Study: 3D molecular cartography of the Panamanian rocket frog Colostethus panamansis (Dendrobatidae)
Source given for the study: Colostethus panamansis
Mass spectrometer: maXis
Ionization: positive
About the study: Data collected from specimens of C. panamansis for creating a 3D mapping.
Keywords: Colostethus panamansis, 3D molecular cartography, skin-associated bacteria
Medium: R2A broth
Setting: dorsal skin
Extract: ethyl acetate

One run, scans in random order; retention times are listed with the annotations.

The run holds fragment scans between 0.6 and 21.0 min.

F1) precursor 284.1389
s, over 40% | 130.0649 [C9H8N+]
m, 10 to 40% | 131.0670 170.0595 [C11H8NO+]
w, up to 10% | 132.0809 159.0926 [C10H11N2+] 257.0920 284.1411 [precursor]
F2) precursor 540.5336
s, over 40% | 256.2627 [C16H34NO+] 282.2802 [C18H36NO+] 283.2695 284.2952 [C18H38NO+] 311.2927 [C20H39O2+] 540.5350 [precursor]
m, 10 to 40% | 241.2185 [C15H29O2+] 281.2995 285.2995 299.3063 312.2946 461.2776 537.2003
w, up to 10% | 97.0997 [C7H13+] 104.0947 133.0877 135.1178 [C10H15+] 169.0989 190.0816 204.0905 257.2659 258.2611 283.3181 299.0724 302.3069 [C18H40NO2+] 498.7655 537.3420 538.2184
F3) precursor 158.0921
s, over 40% | 112.0875 [C5H10N3+ (loss of CH2O2)] 158.0938 [precursor]
m, 10 to 40% | 141.0647 [C6H9N2O2+ (loss of NH3)]
w, up to 10% | 95.0561 98.0690 103.0575
F4) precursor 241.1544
s, over 40% | 151.1225 [C9H15N2+ (loss of C3H6O3)] 197.1291 [C10H17N2O2+ (loss of C2H4O)]
m, 10 to 40% | 141.0630 195.1480 [C11H19N2O+ (loss of CH2O2)] 225.1257 [C11H17N2O3+ (loss of CH4)]
w, up to 10% | 95.0572 109.0767 [C6H9N2+] 113.1069 [C6H13N2+] 129.0674 [C5H9N2O2+] 134.0919 141.1023 148.0904 155.0813 [C7H11N2O2+ (loss of C5H10O)] 167.1542 [C10H19N2+ (loss of C2H2O3)] 169.1303 177.1337 181.0766 198.1351 223.0886 241.1512
F5) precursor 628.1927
s, over 40% | 223.0630 285.0098 [C7H9O12+] 299.0619 [C9H15O11+] 355.0707 [C8H19O15+]
m, 10 to 40% | 167.0550 [C5H11O6+] 224.0637 225.0426 266.9992 [C7H7O11+] 281.0482 [C9H13O10+] 286.0087 300.0626 303.0220 356.0713 357.0679 [C11H17O13+] 359.0283 371.1013 373.0829 429.0903
w, up to 10% | 226.0434 227.0371 268.9773 [C6H5O12+] 287.0069 297.0826 [C10H17O10+] 301.0572 [C12H13O9+] 341.0192 [C6H13O16+] 360.0277 361.0259 [C9H13O15+] 372.0994
F6) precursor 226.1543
s, over 40% | 125.0702 [C6H9N2O+] 209.1291 [C11H17N2O2+ (loss of NH3)]
m, 10 to 40% | 154.0737 181.1326 [C10H17N2O+ (loss of CH3NO)]
w, up to 10% | 98.0632 112.0766 126.0728 136.1142 153.0430 155.0763 166.9428 172.9482 175.1203 181.1010 182.1318 210.1341 226.1518
F7) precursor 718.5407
s, over 40% | 575.5031 [C37H67O4+] 576.5099 [C33H71NO4P+] 577.5179 [C37H69O4+] 578.5242
m, 10 to 40% | 265.2470 280.2633 [C18H34NO+] 294.2814 [C19H36NO+] 309.2879
w, up to 10% | 95.0859 [C7H11+] 108.9325 109.1016 [C8H13+] 111.1175 [C8H15+] 136.1224 223.1351 236.1071 237.2182 244.1324 282.2836 298.9056 306.1332 312.2585 315.1353 374.0291 380.1522 380.2112 381.1929 525.2361 563.4952
F8) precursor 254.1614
s, over 40% | 167.1180 [C9H15N2O+ (loss of C2H5N3O)] 194.1281 [C10H16N3O+ (loss of CH4N2O)] 195.1118 [C10H15N2O2+ (loss of CH5N3)]
m, 10 to 40% | 125.0719 [C6H9N2O+] 220.1074 254.1620 [precursor]
w, up to 10% | 97.0755 98.0572 164.1167 166.1380 168.1208 196.1189 [C8H14N5O+ (loss of C3H6O)]
F9) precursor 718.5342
s, over 40% | 575.5042 [C37H67O4+] 577.5190 [C37H69O4+]
m, 10 to 40% | 576.5051 578.5190
w, up to 10% | 95.0845 [C7H11+] 135.1186 [C10H15+] 149.1310 237.2233 [C16H29O+] 265.2536 [C18H33O+] 339.2908 [C21H39O3+] 579.5183
F10) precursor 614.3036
s, over 40% | 102.0559 [C4H8NO2+] 197.1297 [C10H17N2O2+] 225.1220 241.0812 [C10H13N2O5+] 243.1333 [C11H19N2O4+] 259.0898
m, 10 to 40% | 120.0882 132.1012 [C6H14NO2+] 173.0930 [C7H13N2O3+] 189.0905 [C12H13O2+] 195.0753 [C9H11N2O3+] 198.1320 212.1079 [C14H14NO+] 242.0857 244.1368 260.0905 261.1415 326.1681 354.1673 [C16H24N3O6+] 355.1676 [C13H27N2O9+] 372.1787 483.2132
w, up to 10% | 136.0658 211.1074 [C10H15N2O3+] 231.0961 308.1589 374.0277 374.1728
F11) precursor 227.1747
s, over 40% | 114.0920 [C6H12NO+] 154.1579 [C10H20N+ (loss of C2H3NO2)] 182.1539 [C11H20NO+ (loss of CH3NO)]
m, 10 to 40% | 98.0936 113.0338 [C4H5N2O2+] 126.0889 155.1611 183.1575 199.1811 [C11H23N2O+ (loss of CO)]
w, up to 10% | 109.0641 [C7H9O+] 110.0966 [C7H12N+] 112.1138 [C7H14N+] 113.0147 115.0503 [C4H7N2O2+] 115.0968 121.0626 123.1139 140.0450 162.0741 167.0600 170.1104 171.0307 180.0020 181.1758 185.0607 193.9921 199.1397 212.0349
F12) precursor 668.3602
s, over 40% | 212.1022 [C9H14N3O3+] 229.1544 [C11H21N2O3+]
m, 10 to 40% | 184.1082 [C8H14N3O2+] 201.1229 [C9H17N2O3+] 230.1590 337.1858 343.1966 440.2510 441.2521
w, up to 10% | 167.0802 169.1326 [C9H17N2O+] 183.1485 [C10H19N2O+] 195.0764 [C9H11N2O3+] 197.1271 211.1442 [C11H19N2O2+] 213.1054 231.1147 266.1135 309.1495 326.1726 326.2048 423.2202 439.2897
F13) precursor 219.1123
s, over 40% | 120.0804 [C8H10N+ (loss of C4H5NO2)]
m, 10 to 40% | 103.0542 [C8H7+] 113.0333 [C4H5N2O2+] 121.0867 146.0988
w, up to 10% | 106.0350 114.0429 118.0656 [C8H8N+] 128.0540 129.0657 [C5H9N2O2+ (loss of C7H6)] 130.0658 [C9H8N+ (loss of C3H7NO2)] 136.0637 140.0445 144.0133 144.0777 145.0870 148.0774 154.0870 [C8H12NO2+ (loss of C4H3N)] 154.9402 156.1041 158.0931 172.9515 174.0515 176.1153 184.0105 188.9305 206.9417
F14) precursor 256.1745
s, over 40% | 169.1324 [C9H17N2O+ (loss of C2H5N3O)] 195.1121 [C10H15N2O2+ (loss of CH7N3)] 197.1277 [C10H17N2O2+ (loss of CH5N3)]
m, 10 to 40% | 167.1153 196.1153 198.1312
w, up to 10% | 98.0617 [C5H8NO+] 99.0935 [C5H11N2+] 100.0791 124.1128 [C8H14N+] 125.0788 127.0894 128.0862 130.9289 140.0670 152.1018 156.0786 [C6H10N3O2+] 163.0883 [C9H11N2O+ (loss of C2H11N3O)] 170.1360 175.1289 197.1584 220.1156 223.0539 254.1586 256.1712
F15) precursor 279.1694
s, over 40% | 120.0813 [C8H10N+]
m, 10 to 40% | 185.1075 [C12H13N2+ (loss of C3H10O3)] 231.1147 [C13H15N2O2+ (loss of C2H8O)]
w, up to 10% | 103.0548 [C8H7+] 121.0830 129.0664 [C5H9N2O2+] 133.0402 136.0760 [C8H10NO+] 144.0803 166.0824 168.0800 [C12H10N+] 185.0686 186.1039 190.1248 [C12H16NO+ (loss of C3H7NO2)] 232.1133 277.1096

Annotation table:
F1 (284.1389): C16H18N3O2+; most likely C16H17N3O2 as [M+H]+. No structure assigned. Confidence 0.99. RT 9.46 min.
Candidates for C16H17N3O2 [M+H]+, with the chance of each: cyclo(L-Trp-L-Pro), O=C1NC(Cc2c[nH]c3ccccc23)C(=O)N2CCCC12 (0.49); other (0.51)
F2 (540.5336): The ion is C34H70NO3+. RT 11.59 min.
F3 (158.0921): C6H12N3O2+; most likely C6H11N3O2 as [M+H]+. No structure assigned. Likely class: Carboxylic acids and derivatives. Confidence 0.96. RT 2.61 min.
Candidates for C6H11N3O2 [M+H]+, with the chance of each: 2-amino-5-(cyanoamino)pentanoic acid, N#CNCCCC(N)C(=O)O (0.44); 2-amino-3-(2,3-dihydro-1H-imidazol-4-yl)propanoic acid, NC(CC1=CNCN1)C(=O)O (0.08); other (0.48)
F4 (241.1544): The ion is C12H21N2O3+. Likely class: Carboxylic acids and derivatives. RT 8.71 min.
F5 (628.1927): Precursor ion composition C27H34NO16+; no structure assigned. RT 12.43 min.
F6 (226.1543): C11H20N3O2+; most likely C11H19N3O2 as [M+H]+. No structure assigned. Likely class: Carboxylic acids and derivatives. Confidence 0.87. RT 3.94 min.
Candidates for C11H19N3O2 [M+H]+, with the chance of each: NCCCCC1NC(=O)C2CCCN2C1=O (0.39); other (0.61)
F7 (718.5407): [M+H]+ of PE 34:1, C39H76NO8P (rule-based lipid annotation). RT 10.56 min.
F8 (254.1614): C11H20N5O2+; most likely C11H19N5O2 as [M+H]+. No structure assigned. Likely class: Carboxylic acids and derivatives. Confidence 0.94. RT 4.84 min.
Candidates for C11H19N5O2 [M+H]+, with the chance of each: Verpacamide A, NC(N)=NCCCC1NC(=O)C2CCCN2C1=O (0.34); other (0.66)
F9 (718.5342): The ion is C39H77NO8P+. Likely class: Glycerophospholipids. RT 11.51 min.
F10 (614.3036): The ion is C27H44N5O11+. Confidence 0.91. RT 9.85 min.
F11 (227.1747): The ion is C12H23N2O2+. Likely class: Carboxylic acids and derivatives. Confidence 1.00. RT 9.76 min.
F12 (668.3602): C30H50N7O10+; most likely C30H49N7O10 as [M+H]+. No structure assigned. Likely class: Peptidomimetics. RT 8.85 min.
F13 (219.1123): C12H15N2O2+; most likely C12H14N2O2 as [M+H]+. No structure assigned. Likely class: Carboxylic acids and derivatives. RT 9.11 min.
Candidates for C12H14N2O2 [M+H]+, with the chance of each: Cyclo(L-Phe-Ala), CC1NC(=O)C(Cc2ccccc2)NC1=O (0.13); other (0.87)
F14 (256.1745): C11H22N5O2+; most likely C11H21N5O2 as [M+H]+. No structure assigned. Likely class: Carboxylic acids and derivatives. RT 7.75 min.
Candidates for C11H21N5O2 [M+H]+, with the chance of each: CC(C)C1NC(=O)C(CCCNC(=N)N)NC1=O (in silico) (0.17); other (0.83)
F15 (279.1694): C15H23N2O3+; most likely C15H22N2O3 as [M+H]+. No structure assigned. Likely class: Carboxylic acids and derivatives. Confidence 0.94. RT 9.02 min.
